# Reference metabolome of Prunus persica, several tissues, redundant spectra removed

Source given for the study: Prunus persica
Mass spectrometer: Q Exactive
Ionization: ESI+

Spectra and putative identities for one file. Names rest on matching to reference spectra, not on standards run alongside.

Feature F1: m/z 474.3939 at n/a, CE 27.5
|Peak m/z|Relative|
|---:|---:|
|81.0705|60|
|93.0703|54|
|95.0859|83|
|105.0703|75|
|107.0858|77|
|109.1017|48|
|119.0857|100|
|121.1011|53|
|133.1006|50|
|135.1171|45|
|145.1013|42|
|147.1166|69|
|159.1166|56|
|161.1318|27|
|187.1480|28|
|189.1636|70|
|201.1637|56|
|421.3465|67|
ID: The ion is C30H52NO3+. Estimated probability 1.00.
Peak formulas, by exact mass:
- 421.3465 = C30H45O+ (loss of 2 H2O + NH3)
- 201.1637 = C15H21+
- 189.1636 = C14H21+
- 187.1480 = C14H19+
- 161.1318 = C12H17+
- 159.1166 = C12H15+
- 147.1166 = C11H15+
- 145.1013 = C11H13+
- 135.1171 = C10H15+
- 133.1006 = C10H13+
- 121.1011 = C9H13+
- 119.0857 = C9H11+
- 109.1017 = C8H13+
- 107.0858 = C8H11+
- 105.0703 = C8H9+
- 95.0859 = C7H11+
- 93.0703 = C7H9+
- 81.0705 = C6H9+

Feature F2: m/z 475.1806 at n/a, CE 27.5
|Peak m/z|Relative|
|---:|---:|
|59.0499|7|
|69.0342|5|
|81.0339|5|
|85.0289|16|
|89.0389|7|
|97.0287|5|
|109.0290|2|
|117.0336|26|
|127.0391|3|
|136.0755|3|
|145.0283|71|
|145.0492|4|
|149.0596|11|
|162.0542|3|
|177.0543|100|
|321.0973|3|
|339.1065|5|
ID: C21H31O12+; most likely C21H30O12 as [M+H]+. No structure assigned. Estimated probability 0.95.
Peak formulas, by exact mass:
- 177.0543 = C10H9O3+
- 149.0596 = C9H9O2+
- 145.0283 = C9H5O2+
- 117.0336 = C8H5O+
- 97.0287 = C5H5O2+
- 89.0389 = C7H5+
- 85.0289 = C4H5O2+
- 81.0339 = C5H5O+
- 69.0342 = C4H5O+
- 59.0499 = C3H7O+

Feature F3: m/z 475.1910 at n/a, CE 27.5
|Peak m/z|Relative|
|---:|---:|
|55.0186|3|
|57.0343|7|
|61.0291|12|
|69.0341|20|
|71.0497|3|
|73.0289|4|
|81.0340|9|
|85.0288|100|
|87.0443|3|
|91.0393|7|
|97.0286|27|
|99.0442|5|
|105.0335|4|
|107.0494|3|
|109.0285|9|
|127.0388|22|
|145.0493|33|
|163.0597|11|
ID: Level 2: amygdalin | C20H27NO11 | [M+NH4]+ | N#CC(OC1OC(COC2OC(CO)C(O)C(O)C2O)C(O)C(O)C1O)c1ccccc1 A positional isomer or stereoisomer could give the same spectrum.
Peak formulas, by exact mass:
- 163.0597 = C6H11O5+
- 145.0493 = C6H9O4+
- 127.0388 = C6H7O3+
- 109.0285 = C6H5O2+
- 107.0494 = C7H7O+
- 99.0442 = C5H7O2+
- 97.0286 = C5H5O2+
- 91.0393 = C3H7O3+
- 87.0443 = C4H7O2+
- 85.0288 = C4H5O2+
- 81.0340 = C5H5O+
- 73.0289 = C3H5O2+
- 71.0497 = C4H7O+
- 69.0341 = C4H5O+
- 61.0291 = C2H5O2+
- 57.0343 = C3H5O+
- 55.0186 = C3H3O+

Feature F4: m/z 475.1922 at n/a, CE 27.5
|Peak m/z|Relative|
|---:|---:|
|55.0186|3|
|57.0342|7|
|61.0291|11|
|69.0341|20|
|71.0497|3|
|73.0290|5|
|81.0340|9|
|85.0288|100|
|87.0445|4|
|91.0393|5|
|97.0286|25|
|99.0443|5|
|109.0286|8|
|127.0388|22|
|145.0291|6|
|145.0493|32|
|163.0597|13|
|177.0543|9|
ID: Level 2: amygdalin | C20H27NO11 | [M+NH4]+ | N#CC(OC1OC(COC2OC(CO)C(O)C(O)C2O)C(O)C(O)C1O)c1ccccc1 Regioisomers cannot be ruled out by MS2.
Peak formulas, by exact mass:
- 163.0597 = C6H11O5+
- 145.0493 = C6H9O4+
- 127.0388 = C6H7O3+
- 109.0286 = C6H5O2+
- 99.0443 = C5H7O2+
- 97.0286 = C5H5O2+
- 91.0393 = C3H7O3+
- 87.0445 = C4H7O2+
- 85.0288 = C4H5O2+
- 81.0340 = C5H5O+
- 73.0290 = C3H5O2+
- 71.0497 = C4H7O+
- 69.0341 = C4H5O+
- 61.0291 = C2H5O2+
- 57.0342 = C3H5O+
- 55.0186 = C3H3O+

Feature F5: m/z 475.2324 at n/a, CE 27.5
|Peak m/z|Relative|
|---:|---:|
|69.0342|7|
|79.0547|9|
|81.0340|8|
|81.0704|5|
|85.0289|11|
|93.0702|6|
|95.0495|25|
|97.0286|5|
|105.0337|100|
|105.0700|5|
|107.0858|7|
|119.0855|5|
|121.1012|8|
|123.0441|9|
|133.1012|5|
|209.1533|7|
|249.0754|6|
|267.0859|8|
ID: The ion is C26H35O8+. Estimated probability 0.98.
Peak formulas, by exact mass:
- 267.0859 = C13H15O6+
- 249.0754 = C13H13O5+
- 209.1533 = C13H21O2+
- 133.1012 = C10H13+
- 123.0441 = C7H7O2+
- 121.1012 = C9H13+
- 119.0855 = C9H11+
- 107.0858 = C8H11+
- 105.0700 = C8H9+
- 105.0337 = C7H5O+
- 97.0286 = C5H5O2+
- 95.0495 = C6H7O+
- 93.0702 = C7H9+
- 85.0289 = C4H5O2+
- 81.0704 = C6H9+
- 81.0340 = C5H5O+
- 79.0547 = C6H7+
- 69.0342 = C4H5O+

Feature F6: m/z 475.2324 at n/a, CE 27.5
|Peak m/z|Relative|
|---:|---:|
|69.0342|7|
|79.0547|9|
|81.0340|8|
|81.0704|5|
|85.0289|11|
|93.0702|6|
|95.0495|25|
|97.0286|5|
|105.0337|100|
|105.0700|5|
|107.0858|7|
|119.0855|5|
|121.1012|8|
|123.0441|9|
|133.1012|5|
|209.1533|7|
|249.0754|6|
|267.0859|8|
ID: The ion is C26H35O8+. Estimated probability 0.98.
Peak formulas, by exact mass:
- 267.0859 = C13H15O6+
- 249.0754 = C13H13O5+
- 209.1533 = C13H21O2+
- 133.1012 = C10H13+
- 123.0441 = C7H7O2+
- 121.1012 = C9H13+
- 119.0855 = C9H11+
- 107.0858 = C8H11+
- 105.0700 = C8H9+
- 105.0337 = C7H5O+
- 97.0286 = C5H5O2+
- 95.0495 = C6H7O+
- 93.0702 = C7H9+
- 85.0289 = C4H5O2+
- 81.0704 = C6H9+
- 81.0340 = C5H5O+
- 79.0547 = C6H7+
- 69.0342 = C4H5O+

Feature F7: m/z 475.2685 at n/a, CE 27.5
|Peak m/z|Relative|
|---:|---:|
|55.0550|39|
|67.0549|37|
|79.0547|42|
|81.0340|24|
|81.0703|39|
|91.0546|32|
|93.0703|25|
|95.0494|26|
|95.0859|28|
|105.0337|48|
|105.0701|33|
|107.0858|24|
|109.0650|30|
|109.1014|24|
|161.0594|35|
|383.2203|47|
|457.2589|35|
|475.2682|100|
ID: The ion is C27H39O7+. Estimated probability 0.97.
Peak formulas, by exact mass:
- 475.2682 = C27H39O7+ (precursor)
- 457.2589 = C27H37O6+ (loss of H2O)
- 161.0594 = C10H9O2+
- 109.1014 = C8H13+
- 109.0650 = C7H9O+
- 107.0858 = C8H11+
- 105.0701 = C8H9+
- 105.0337 = C7H5O+
- 95.0859 = C7H11+
- 95.0494 = C6H7O+
- 93.0703 = C7H9+
- 91.0546 = C7H7+
- 81.0703 = C6H9+
- 81.0340 = C5H5O+
- 79.0547 = C6H7+
- 67.0549 = C5H7+
- 55.0550 = C4H7+

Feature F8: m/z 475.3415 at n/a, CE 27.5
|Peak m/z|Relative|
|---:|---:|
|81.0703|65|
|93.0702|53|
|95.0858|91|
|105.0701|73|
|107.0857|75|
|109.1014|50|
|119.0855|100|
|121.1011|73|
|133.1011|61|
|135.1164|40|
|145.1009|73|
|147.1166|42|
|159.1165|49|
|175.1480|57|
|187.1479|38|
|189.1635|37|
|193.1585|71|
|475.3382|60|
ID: Unknown.

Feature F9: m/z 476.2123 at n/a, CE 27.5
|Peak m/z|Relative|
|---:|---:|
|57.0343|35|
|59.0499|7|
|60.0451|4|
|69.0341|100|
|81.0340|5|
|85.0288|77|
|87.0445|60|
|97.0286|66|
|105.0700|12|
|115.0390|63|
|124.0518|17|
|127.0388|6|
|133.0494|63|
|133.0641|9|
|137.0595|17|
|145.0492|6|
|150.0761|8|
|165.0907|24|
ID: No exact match. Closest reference: Darendoside A, OCC1OC(OCCc2ccc(O)cc2)C(OC2OCC(O)(CO)C2O)C(O)C1O ([M+NH4]+ 450.1970), shifted by +26.0157 (+C2H2). So [M+NH4]+ of C21H30O11. Likely change: C2H2 more (two carbons and a double bond). The link is tentative.
Peak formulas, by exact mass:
- 150.0761 = C5H12NO4+
- 145.0492 = C6H9O4+
- 137.0595 = C8H9O2+
- 133.0494 = C5H9O4+
- 127.0388 = C6H7O3+
- 124.0518 = C7H8O2+•
- 115.0390 = C5H7O3+
- 97.0286 = C5H5O2+
- 87.0445 = C4H7O2+
- 85.0288 = C4H5O2+
- 81.0340 = C5H5O+
- 69.0341 = C4H5O+
- 60.0451 = C2H6NO+
- 59.0499 = C3H7O+
- 57.0343 = C3H5O+

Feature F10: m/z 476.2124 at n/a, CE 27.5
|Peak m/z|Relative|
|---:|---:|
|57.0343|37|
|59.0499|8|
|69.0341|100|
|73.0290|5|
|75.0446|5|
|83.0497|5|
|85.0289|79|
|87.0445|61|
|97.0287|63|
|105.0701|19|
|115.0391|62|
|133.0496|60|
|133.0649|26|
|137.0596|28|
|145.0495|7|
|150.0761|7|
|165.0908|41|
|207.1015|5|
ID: Level 3: related to the [M+NH4]+ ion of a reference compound, CC(C)=CCc1cc(OC2OC(COC3OCC(O)(CO)C3O)C(O)C(O)C2O)ccc1O, with -CH2 (-14.0157 Da). So [M+NH4]+ of C21H30O11. The link is tentative.
Peak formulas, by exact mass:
- 207.1015 = C12H15O3+
- 165.0908 = C10H13O2+
- 150.0761 = C5H12NO4+
- 145.0495 = C6H9O4+
- 133.0496 = C5H9O4+
- 115.0391 = C5H7O3+
- 97.0287 = C5H5O2+
- 87.0445 = C4H7O2+
- 85.0289 = C4H5O2+
- 75.0446 = C3H7O2+
- 73.0290 = C3H5O2+
- 69.0341 = C4H5O+
- 59.0499 = C3H7O+
- 57.0343 = C3H5O+

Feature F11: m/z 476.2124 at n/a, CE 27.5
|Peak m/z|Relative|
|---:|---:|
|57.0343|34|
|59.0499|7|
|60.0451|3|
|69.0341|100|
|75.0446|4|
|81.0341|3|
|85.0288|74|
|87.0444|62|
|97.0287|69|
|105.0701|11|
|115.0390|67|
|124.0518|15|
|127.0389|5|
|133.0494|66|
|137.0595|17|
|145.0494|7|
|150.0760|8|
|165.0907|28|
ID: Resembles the [M+NH4]+ spectrum of osmanthuside H (OCC1(O)COC(OCC2OC(OCCc3ccc(O)cc3)C(O)C(O)C2O)C1O, m/z 450.1970); the precursor differs by +C2H2. Likely C21H30O11, observed as [M+NH4]+. Suggests C2H2 more (two carbons and a double bond). The scaffold is a hypothesis.
Peak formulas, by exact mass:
- 150.0760 = C5H12NO4+
- 145.0494 = C6H9O4+
- 137.0595 = C8H9O2+
- 133.0494 = C5H9O4+
- 127.0389 = C6H7O3+
- 124.0518 = C7H8O2+•
- 115.0390 = C5H7O3+
- 105.0701 = C8H9+
- 97.0287 = C5H5O2+
- 87.0444 = C4H7O2+
- 85.0288 = C4H5O2+
- 81.0341 = C5H5O+
- 69.0341 = C4H5O+
- 59.0499 = C3H7O+
- 57.0343 = C3H5O+

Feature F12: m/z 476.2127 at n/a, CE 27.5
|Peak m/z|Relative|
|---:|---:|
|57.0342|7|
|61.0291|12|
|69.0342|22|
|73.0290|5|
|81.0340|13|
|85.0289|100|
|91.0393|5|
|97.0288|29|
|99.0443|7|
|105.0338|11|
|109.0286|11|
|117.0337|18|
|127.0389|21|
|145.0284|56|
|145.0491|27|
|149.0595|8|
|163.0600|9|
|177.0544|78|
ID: C21H30O11, [M+NH4]+: 2-(hydroxymethyl)-6-[[3,4,5-trihydroxy-6-(4-prop-2-enylphenoxy)oxan-2-yl]methoxy]oxane-3,4,5-triol or an isomer (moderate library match). C(=C)Cc1ccc(OC2OC(COC3OC(CO)C(O)C(O)C3O)C(O)C(O)C2O)cc1.
Peak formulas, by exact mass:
- 145.0491 = C6H9O4+
- 127.0389 = C6H7O3+
- 109.0286 = C6H5O2+
- 99.0443 = C5H7O2+
- 97.0288 = C5H5O2+
- 91.0393 = C3H7O3+
- 85.0289 = C4H5O2+
- 81.0340 = C5H5O+
- 73.0290 = C3H5O2+
- 69.0342 = C4H5O+
- 61.0291 = C2H5O2+
- 57.0342 = C3H5O+

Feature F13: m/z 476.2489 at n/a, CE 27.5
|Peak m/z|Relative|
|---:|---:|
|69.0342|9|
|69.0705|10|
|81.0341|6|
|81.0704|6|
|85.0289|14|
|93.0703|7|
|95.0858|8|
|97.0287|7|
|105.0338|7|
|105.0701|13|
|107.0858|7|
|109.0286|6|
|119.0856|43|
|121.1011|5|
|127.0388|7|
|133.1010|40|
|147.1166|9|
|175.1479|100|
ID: C22H38NO10+; most likely C22H34O10 as [M+NH4]+. No structure assigned. Likely class: Prenol lipids. Estimated probability 0.97.
Peak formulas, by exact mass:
- 175.1479 = C13H19+
- 147.1166 = C11H15+
- 133.1010 = C10H13+
- 127.0388 = C6H7O3+
- 121.1011 = C9H13+
- 119.0856 = C9H11+
- 109.0286 = C6H5O2+
- 107.0858 = C8H11+
- 105.0701 = C8H9+
- 105.0338 = C7H5O+
- 97.0287 = C5H5O2+
- 95.0858 = C7H11+
- 93.0703 = C7H9+
- 85.0289 = C4H5O2+
- 81.0704 = C6H9+
- 81.0341 = C5H5O+
- 69.0705 = C5H9+
- 69.0342 = C4H5O+

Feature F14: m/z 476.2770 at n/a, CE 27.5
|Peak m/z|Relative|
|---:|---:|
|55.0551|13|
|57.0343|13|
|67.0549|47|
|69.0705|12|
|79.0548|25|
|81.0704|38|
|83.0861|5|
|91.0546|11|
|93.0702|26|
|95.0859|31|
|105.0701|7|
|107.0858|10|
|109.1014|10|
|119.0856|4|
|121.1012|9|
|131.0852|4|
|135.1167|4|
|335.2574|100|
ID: lysophosphatidylethanolamine; LPE 18:3; C23H42NO7P; [M+H]+. Double-bond position and branching are not determined.
Peak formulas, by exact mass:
- 335.2574 = C21H35O3+
- 135.1167 = C10H15+
- 131.0852 = C10H11+
- 121.1012 = C9H13+
- 119.0856 = C9H11+
- 109.1014 = C8H13+
- 107.0858 = C8H11+
- 105.0701 = C8H9+
- 95.0859 = C7H11+
- 93.0702 = C7H9+
- 91.0546 = C7H7+
- 83.0861 = C6H11+
- 81.0704 = C6H9+
- 79.0548 = C6H7+
- 69.0705 = C5H9+
- 67.0549 = C5H7+
- 57.0343 = C3H5O+
- 55.0551 = C4H7+

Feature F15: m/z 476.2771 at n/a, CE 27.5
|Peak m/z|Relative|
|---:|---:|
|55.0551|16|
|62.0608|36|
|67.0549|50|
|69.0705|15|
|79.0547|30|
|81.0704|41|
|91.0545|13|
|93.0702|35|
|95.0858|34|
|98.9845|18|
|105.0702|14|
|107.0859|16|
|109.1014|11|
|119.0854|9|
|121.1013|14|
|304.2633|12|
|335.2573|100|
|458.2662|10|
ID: [M+H]+ of LPE 18:3, C23H42NO7P (rule-based lipid annotation).
Peak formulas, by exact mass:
- 458.2662 = C23H41NO6P+ (loss of H2O)
- 335.2573 = C21H35O3+
- 304.2633 = C20H34NO+
- 121.1013 = C9H13+
- 119.0854 = C9H11+
- 109.1014 = C8H13+
- 107.0859 = C8H11+
- 105.0702 = C8H9+
- 98.9845 = H4O4P+
- 95.0858 = C7H11+
- 93.0702 = C7H9+
- 91.0545 = C7H7+
- 81.0704 = C6H9+
- 79.0547 = C6H7+
- 69.0705 = C5H9+
- 67.0549 = C5H7+
- 62.0608 = C2H8NO+
- 55.0551 = C4H7+

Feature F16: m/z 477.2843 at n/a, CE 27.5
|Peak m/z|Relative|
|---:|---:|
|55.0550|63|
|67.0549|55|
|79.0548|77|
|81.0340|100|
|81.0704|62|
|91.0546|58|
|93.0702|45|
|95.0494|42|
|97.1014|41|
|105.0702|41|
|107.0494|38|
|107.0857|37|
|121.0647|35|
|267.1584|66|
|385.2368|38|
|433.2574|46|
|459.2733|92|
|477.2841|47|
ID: The ion is C27H41O7+. Estimated probability 0.97.
Peak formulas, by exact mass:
- 477.2841 = C27H41O7+ (precursor)
- 459.2733 = C27H39O6+ (loss of H2O)
- 433.2574 = C25H37O6+ (loss of C2H4O)
- 385.2368 = C24H33O4+ (loss of C3H8O3)
- 121.0647 = C8H9O+
- 107.0857 = C8H11+
- 107.0494 = C7H7O+
- 105.0702 = C8H9+
- 97.1014 = C7H13+
- 95.0494 = C6H7O+
- 93.0702 = C7H9+
- 91.0546 = C7H7+
- 81.0704 = C6H9+
- 81.0340 = C5H5O+
- 79.0548 = C6H7+
- 67.0549 = C5H7+
- 55.0550 = C4H7+

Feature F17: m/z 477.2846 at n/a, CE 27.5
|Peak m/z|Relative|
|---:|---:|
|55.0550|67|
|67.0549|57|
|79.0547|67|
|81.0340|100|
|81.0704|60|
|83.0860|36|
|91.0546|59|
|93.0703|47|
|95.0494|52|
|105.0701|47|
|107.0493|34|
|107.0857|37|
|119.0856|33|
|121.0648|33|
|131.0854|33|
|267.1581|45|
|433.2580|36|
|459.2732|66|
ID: The ion is C27H41O7+. Estimated probability 0.97.
Peak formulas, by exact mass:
- 459.2732 = C27H39O6+ (loss of H2O)
- 433.2580 = C25H37O6+ (loss of C2H4O)
- 131.0854 = C10H11+
- 121.0648 = C8H9O+
- 119.0856 = C9H11+
- 107.0857 = C8H11+
- 107.0493 = C7H7O+
- 105.0701 = C8H9+
- 95.0494 = C6H7O+
- 93.0703 = C7H9+
- 91.0546 = C7H7+
- 83.0860 = C6H11+
- 81.0704 = C6H9+
- 81.0340 = C5H5O+
- 79.0547 = C6H7+
- 67.0549 = C5H7+
- 55.0550 = C4H7+

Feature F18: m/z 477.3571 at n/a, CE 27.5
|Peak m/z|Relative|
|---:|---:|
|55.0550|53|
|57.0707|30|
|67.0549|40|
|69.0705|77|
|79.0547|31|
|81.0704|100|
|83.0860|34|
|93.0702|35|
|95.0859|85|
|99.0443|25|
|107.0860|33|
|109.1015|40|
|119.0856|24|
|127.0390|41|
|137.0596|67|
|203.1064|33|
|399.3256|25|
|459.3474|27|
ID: The ion is C29H49O5+. Estimated probability 0.97.
Peak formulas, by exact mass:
- 459.3474 = C29H47O4+ (loss of H2O)
- 399.3256 = C27H43O2+ (loss of C2H6O3)
- 203.1064 = C13H15O2+
- 137.0596 = C8H9O2+
- 127.0390 = C6H7O3+
- 119.0856 = C9H11+
- 109.1015 = C8H13+
- 107.0860 = C8H11+
- 99.0443 = C5H7O2+
- 95.0859 = C7H11+
- 93.0702 = C7H9+
- 83.0860 = C6H11+
- 81.0704 = C6H9+
- 79.0547 = C6H7+
- 69.0705 = C5H9+
- 67.0549 = C5H7+
- 57.0707 = C4H9+
- 55.0550 = C4H7+

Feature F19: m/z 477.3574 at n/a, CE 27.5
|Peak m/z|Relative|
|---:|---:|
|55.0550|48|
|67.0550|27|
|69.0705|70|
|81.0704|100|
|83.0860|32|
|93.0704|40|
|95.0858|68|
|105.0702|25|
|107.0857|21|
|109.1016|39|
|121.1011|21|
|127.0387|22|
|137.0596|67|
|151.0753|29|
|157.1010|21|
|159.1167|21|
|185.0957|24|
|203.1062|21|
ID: The ion is C29H49O5+. Estimated probability 0.97.
Peak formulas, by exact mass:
- 203.1062 = C13H15O2+
- 185.0957 = C13H13O+
- 159.1167 = C12H15+
- 157.1010 = C12H13+
- 151.0753 = C9H11O2+
- 137.0596 = C8H9O2+
- 127.0387 = C6H7O3+
- 121.1011 = C9H13+
- 109.1016 = C8H13+
- 107.0857 = C8H11+
- 105.0702 = C8H9+
- 95.0858 = C7H11+
- 93.0704 = C7H9+
- 83.0860 = C6H11+
- 81.0704 = C6H9+
- 69.0705 = C5H9+
- 67.0550 = C5H7+
- 55.0550 = C4H7+

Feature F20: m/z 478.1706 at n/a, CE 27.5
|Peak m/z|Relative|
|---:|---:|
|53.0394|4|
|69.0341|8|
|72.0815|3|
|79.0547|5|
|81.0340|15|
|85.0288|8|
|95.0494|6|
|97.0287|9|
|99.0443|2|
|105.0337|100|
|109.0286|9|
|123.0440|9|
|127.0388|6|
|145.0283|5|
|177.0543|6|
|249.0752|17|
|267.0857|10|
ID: C23H28NO10+; most likely C23H24O10 as [M+NH4]+. No structure assigned. Estimated probability 0.99.
Peak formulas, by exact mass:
- 267.0857 = C13H15O6+
- 249.0752 = C13H13O5+
- 177.0543 = C10H9O3+
- 145.0283 = C9H5O2+
- 127.0388 = C6H7O3+
- 123.0440 = C7H7O2+
- 109.0286 = C6H5O2+
- 105.0337 = C7H5O+
- 97.0287 = C5H5O2+
- 95.0494 = C6H7O+
- 85.0288 = C4H5O2+
- 81.0340 = C5H5O+
- 79.0547 = C6H7+
- 69.0341 = C4H5O+
- 53.0394 = C4H5+
Ranked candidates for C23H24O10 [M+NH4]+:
- COc1cc(C=CC(=O)O)ccc1OC1OC(COC(=O)c2ccccc2)C(O)C(O)C1O (in silico) 0.20
- none of these 0.80

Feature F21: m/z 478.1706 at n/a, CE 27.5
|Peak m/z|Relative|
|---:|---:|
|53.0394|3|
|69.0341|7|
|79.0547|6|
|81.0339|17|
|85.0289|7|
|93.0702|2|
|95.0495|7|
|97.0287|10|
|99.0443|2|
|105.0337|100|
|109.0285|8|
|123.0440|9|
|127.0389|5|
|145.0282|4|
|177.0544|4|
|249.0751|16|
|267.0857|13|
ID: C23H28NO10+; most likely C23H24O10 as [M+NH4]+. No structure assigned. Estimated probability 0.99.
Peak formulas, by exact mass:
- 267.0857 = C13H15O6+
- 249.0751 = C13H13O5+
- 177.0544 = C10H9O3+
- 127.0389 = C6H7O3+
- 123.0440 = C7H7O2+
- 109.0285 = C6H5O2+
- 105.0337 = C7H5O+
- 97.0287 = C5H5O2+
- 95.0495 = C6H7O+
- 85.0289 = C4H5O2+
- 81.0339 = C5H5O+
- 79.0547 = C6H7+
- 69.0341 = C4H5O+
Ranked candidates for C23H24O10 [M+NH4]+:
- COc1cc(C=CC(=O)O)ccc1OC1OC(COC(=O)c2ccccc2)C(O)C(O)C1O (in silico) 0.20
- none of these 0.80

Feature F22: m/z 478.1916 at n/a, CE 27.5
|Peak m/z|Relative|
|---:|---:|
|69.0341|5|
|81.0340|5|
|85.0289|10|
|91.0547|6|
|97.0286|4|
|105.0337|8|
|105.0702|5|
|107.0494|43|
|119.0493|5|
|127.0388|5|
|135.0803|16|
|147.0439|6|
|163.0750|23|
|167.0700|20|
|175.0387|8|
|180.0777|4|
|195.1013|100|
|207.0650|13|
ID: C20H32NO12+; most likely C20H28O12 as [M+NH4]+. No structure assigned. Estimated probability 0.98.
Peak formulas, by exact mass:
- 207.0650 = C11H11O4+
- 195.1013 = C11H15O3+
- 175.0387 = C10H7O3+
- 167.0700 = C9H11O3+
- 163.0750 = C10H11O2+
- 147.0439 = C9H7O2+
- 135.0803 = C9H11O+
- 127.0388 = C6H7O3+
- 119.0493 = C8H7O+
- 107.0494 = C7H7O+
- 105.0702 = C8H9+
- 105.0337 = C7H5O+
- 97.0286 = C5H5O2+
- 91.0547 = C7H7+
- 85.0289 = C4H5O2+
- 81.0340 = C5H5O+
- 69.0341 = C4H5O+

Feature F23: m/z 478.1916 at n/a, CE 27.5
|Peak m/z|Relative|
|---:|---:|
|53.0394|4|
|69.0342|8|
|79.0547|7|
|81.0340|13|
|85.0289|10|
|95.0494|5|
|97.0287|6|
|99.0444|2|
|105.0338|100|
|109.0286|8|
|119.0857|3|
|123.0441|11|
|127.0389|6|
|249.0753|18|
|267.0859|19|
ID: C20H32NO12+; most likely C20H28O12 as [M+NH4]+. No structure assigned. Estimated probability 0.99.
Peak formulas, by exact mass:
- 267.0859 = C13H15O6+
- 249.0753 = C13H13O5+
- 127.0389 = C6H7O3+
- 123.0441 = C7H7O2+
- 109.0286 = C6H5O2+
- 105.0338 = C7H5O+
- 97.0287 = C5H5O2+
- 95.0494 = C6H7O+
- 85.0289 = C4H5O2+
- 81.0340 = C5H5O+
- 79.0547 = C6H7+
- 69.0342 = C4H5O+

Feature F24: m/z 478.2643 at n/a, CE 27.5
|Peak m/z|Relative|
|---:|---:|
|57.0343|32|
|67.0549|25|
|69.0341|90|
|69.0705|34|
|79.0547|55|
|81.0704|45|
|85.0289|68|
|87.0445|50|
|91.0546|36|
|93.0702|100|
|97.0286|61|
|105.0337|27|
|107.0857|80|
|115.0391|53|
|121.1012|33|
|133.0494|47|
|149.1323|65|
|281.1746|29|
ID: C22H40NO10+; most likely C22H36O10 as [M+NH4]+. No structure assigned. Estimated probability 0.99.
Peak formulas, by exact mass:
- 281.1746 = C16H25O4+
- 149.1323 = C11H17+
- 133.0494 = C5H9O4+
- 121.1012 = C9H13+
- 115.0391 = C5H7O3+
- 107.0857 = C8H11+
- 105.0337 = C7H5O+
- 97.0286 = C5H5O2+
- 93.0702 = C7H9+
- 91.0546 = C7H7+
- 87.0445 = C4H7O2+
- 85.0289 = C4H5O2+
- 81.0704 = C6H9+
- 79.0547 = C6H7+
- 69.0705 = C5H9+
- 69.0341 = C4H5O+
- 67.0549 = C5H7+
- 57.0343 = C3H5O+

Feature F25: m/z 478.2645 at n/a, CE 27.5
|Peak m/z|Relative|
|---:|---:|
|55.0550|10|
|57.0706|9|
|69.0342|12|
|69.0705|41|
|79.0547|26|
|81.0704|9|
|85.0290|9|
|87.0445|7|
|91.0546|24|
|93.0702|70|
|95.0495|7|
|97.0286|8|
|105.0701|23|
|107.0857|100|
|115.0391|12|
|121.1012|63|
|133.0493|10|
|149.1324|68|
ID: C22H40NO10+; most likely C22H36O10 as [M+NH4]+. No structure assigned. Estimated probability 0.93.
Peak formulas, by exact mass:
- 149.1324 = C11H17+
- 133.0493 = C5H9O4+
- 121.1012 = C9H13+
- 115.0391 = C5H7O3+
- 107.0857 = C8H11+
- 105.0701 = C8H9+
- 97.0286 = C5H5O2+
- 95.0495 = C6H7O+
- 93.0702 = C7H9+
- 91.0546 = C7H7+
- 87.0445 = C4H7O2+
- 85.0290 = C4H5O2+
- 81.0704 = C6H9+
- 79.0547 = C6H7+
- 69.0705 = C5H9+
- 69.0342 = C4H5O+
- 57.0706 = C4H9+
- 55.0550 = C4H7+

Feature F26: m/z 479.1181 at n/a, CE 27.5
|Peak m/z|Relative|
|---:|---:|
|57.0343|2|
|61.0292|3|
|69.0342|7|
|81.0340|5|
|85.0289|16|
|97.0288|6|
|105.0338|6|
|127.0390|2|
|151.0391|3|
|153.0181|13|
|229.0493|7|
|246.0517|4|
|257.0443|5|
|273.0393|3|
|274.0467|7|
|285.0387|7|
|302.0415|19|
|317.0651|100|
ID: Neutral formula C22H22O12 ([M+H]+); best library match Isorhamnetin-3-O-glucoside, SMILES c1(=O)c(OC2OC(CO)C(O)C(O)C2O)c(-c2ccc(O)c(OC)c2)oc2cc(O)cc(O)c12. No standard was run, so an isomer is possible.
Peak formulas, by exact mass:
- 317.0651 = C16H13O7+
- 302.0415 = C15H10O7+•
- 285.0387 = C15H9O6+
- 273.0393 = C14H9O6+
- 257.0443 = C14H9O5+
- 229.0493 = C13H9O4+
- 153.0181 = C7H5O4+
- 151.0391 = C8H7O3+
- 127.0390 = C6H7O3+
- 97.0288 = C5H5O2+
- 85.0289 = C4H5O2+
- 81.0340 = C5H5O+
- 69.0342 = C4H5O+
- 61.0292 = C2H5O2+
- 57.0343 = C3H5O+

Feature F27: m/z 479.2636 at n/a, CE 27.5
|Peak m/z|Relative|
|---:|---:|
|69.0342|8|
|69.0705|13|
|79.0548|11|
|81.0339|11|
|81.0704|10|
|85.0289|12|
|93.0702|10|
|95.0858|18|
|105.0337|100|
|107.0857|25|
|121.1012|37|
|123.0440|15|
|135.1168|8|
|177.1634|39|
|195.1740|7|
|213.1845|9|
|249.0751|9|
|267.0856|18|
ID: The ion is C26H39O8+. Estimated probability 0.99.
Peak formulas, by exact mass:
- 267.0856 = C13H15O6+
- 249.0751 = C13H13O5+
- 213.1845 = C13H25O2+
- 195.1740 = C13H23O+
- 177.1634 = C13H21+
- 135.1168 = C10H15+
- 123.0440 = C7H7O2+
- 121.1012 = C9H13+
- 107.0857 = C8H11+
- 105.0337 = C7H5O+
- 95.0858 = C7H11+
- 93.0702 = C7H9+
- 85.0289 = C4H5O2+
- 81.0704 = C6H9+
- 81.0339 = C5H5O+
- 79.0548 = C6H7+
- 69.0705 = C5H9+
- 69.0342 = C4H5O+

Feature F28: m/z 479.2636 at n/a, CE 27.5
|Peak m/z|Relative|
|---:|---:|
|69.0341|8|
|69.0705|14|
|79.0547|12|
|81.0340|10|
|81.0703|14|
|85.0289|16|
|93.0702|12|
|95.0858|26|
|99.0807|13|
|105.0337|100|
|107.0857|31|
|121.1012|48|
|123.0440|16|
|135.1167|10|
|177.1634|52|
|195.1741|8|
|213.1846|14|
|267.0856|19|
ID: The ion is C26H39O8+. Estimated probability 0.99.
Peak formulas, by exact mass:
- 213.1846 = C13H25O2+
- 195.1741 = C13H23O+
- 177.1634 = C13H21+
- 135.1167 = C10H15+
- 123.0440 = C7H7O2+
- 121.1012 = C9H13+
- 107.0857 = C8H11+
- 105.0337 = C7H5O+
- 99.0807 = C6H11O+
- 95.0858 = C7H11+
- 93.0702 = C7H9+
- 85.0289 = C4H5O2+
- 81.0703 = C6H9+
- 81.0340 = C5H5O+
- 79.0547 = C6H7+
- 69.0705 = C5H9+
- 69.0341 = C4H5O+

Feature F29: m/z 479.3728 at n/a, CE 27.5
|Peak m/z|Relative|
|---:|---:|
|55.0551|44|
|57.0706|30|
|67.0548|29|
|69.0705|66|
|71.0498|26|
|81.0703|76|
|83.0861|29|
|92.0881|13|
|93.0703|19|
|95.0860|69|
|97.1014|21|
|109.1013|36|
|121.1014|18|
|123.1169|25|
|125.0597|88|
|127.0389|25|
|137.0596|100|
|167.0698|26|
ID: C29H51O5+; most likely C29H50O5 as [M+H]+. No structure assigned. Estimated probability 0.79.
Peak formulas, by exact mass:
- 167.0698 = C9H11O3+
- 137.0596 = C8H9O2+
- 127.0389 = C6H7O3+
- 125.0597 = C7H9O2+
- 123.1169 = C9H15+
- 121.1014 = C9H13+
- 109.1013 = C8H13+
- 97.1014 = C7H13+
- 95.0860 = C7H11+
- 93.0703 = C7H9+
- 83.0861 = C6H11+
- 81.0703 = C6H9+
- 71.0498 = C4H7O+
- 69.0705 = C5H9+
- 67.0548 = C5H7+
- 57.0706 = C4H9+
- 55.0551 = C4H7+
